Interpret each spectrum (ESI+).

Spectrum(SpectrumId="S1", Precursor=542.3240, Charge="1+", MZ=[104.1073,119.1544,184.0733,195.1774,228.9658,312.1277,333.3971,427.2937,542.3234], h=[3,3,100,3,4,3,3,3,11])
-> LPC 20:5, C28H48NO7P, [M+H]+; lysophosphatidylcholine by its class-specific fragments. The chain is known only by its carbons and double bonds. tR 211 s. CE 23.
Peaks: m/z 542.3234 C28H49NO7P+ precursor | m/z 184.0733 C5H15NO4P+

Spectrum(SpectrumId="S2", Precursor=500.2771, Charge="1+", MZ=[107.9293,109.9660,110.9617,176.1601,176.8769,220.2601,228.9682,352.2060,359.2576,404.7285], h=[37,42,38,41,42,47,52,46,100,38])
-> Fragments are those of a lysophosphatidylethanolamine. Mass fits LPE 20:5, C25H42NO7P, as [M+H]+. tR 214 s. CE 23.
Peaks: m/z 359.2576 C23H35O3+

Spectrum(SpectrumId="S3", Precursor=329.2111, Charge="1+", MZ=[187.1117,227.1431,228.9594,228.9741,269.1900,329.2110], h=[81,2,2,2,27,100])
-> Ion C21H29O3+, likely [M+H]+ of C21H28O3; structure open. tR 237 s. CE 23.
Candidates for C21H28O3 [M+H]+, with the chance of each: methyl 7-oxodehydroabietate, COC(=O)C1(C)CCCC2(C)c3ccc(C(C)C)cc3C(=O)CC12, p=49% | COC(=O)C1(C)CCCC2(C)c3cc(O)c(C(C)C)cc3C=CC12, p=14% | C=C(C)c1cc(O)cc2c1CCC1C(C)(C(=O)OC)CCCC21C, p=6% | not listed, p=31%
Peaks: m/z 329.2110 C21H29O3+ precursor | m/z 269.1900 C19H25O+ | m/z 187.1117 C13H15O+

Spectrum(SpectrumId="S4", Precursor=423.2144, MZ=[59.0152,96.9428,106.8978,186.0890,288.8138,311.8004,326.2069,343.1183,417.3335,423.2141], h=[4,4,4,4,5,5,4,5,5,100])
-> Unassigned. tR 239 s. CE 23.

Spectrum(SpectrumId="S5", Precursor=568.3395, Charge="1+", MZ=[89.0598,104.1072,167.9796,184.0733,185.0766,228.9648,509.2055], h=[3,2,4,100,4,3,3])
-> [M+H]+ of LPC 22:6, C30H50NO7P (rule-based lipid annotation). tR 257 s. CE 23.
Peaks: m/z 184.0733 C5H15NO4P+

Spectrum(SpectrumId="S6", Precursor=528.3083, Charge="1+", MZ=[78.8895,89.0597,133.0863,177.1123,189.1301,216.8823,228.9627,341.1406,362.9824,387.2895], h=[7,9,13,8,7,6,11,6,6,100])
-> Lipid: LPE 22:5 (C27H46NO7P, [M+H]+). tR 269 s. CE 23.
Peaks: m/z 387.2895 C25H39O3+

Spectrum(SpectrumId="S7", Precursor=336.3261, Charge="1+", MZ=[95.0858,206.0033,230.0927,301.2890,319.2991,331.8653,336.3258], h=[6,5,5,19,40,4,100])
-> Ion formula C22H42NO+; adduct and structure open. tR 271 s. CE 23.
Peaks: m/z 336.3258 C22H42NO+ precursor | m/z 319.2991 C22H39O+ | m/z 301.2890 C22H37+ | m/z 95.0858 C7H11+

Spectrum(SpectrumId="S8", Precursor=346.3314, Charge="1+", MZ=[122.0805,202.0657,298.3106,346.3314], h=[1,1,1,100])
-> Ion formula C20H44NO3+; adduct and structure open. tR 277 s. CE 23.
Candidates for C20H40O3 [M+NH4]+, with the chance of each: Glycol stearate, CCCCCCCCCCCCCCCCCC(=O)OCCO, p=14% | not listed, p=86%
Peaks: m/z 346.3314 C20H44NO3+ precursor | m/z 298.3106 C19H40NO+ | m/z 122.0805 C4H12NO3+

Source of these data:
Source: Homo sapiens
MS platform: Thermo Orbitrap Exploris 240
Preparation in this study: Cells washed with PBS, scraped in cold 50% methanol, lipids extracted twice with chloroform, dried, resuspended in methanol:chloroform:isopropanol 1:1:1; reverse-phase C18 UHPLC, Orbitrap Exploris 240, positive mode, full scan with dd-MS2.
Strain: HFF-hTERT fibroblasts
Material: cultured fibroblast cells
Time: 48 hours post infection
Treatment: HCMV infection (TB40/E-GFP)
Title: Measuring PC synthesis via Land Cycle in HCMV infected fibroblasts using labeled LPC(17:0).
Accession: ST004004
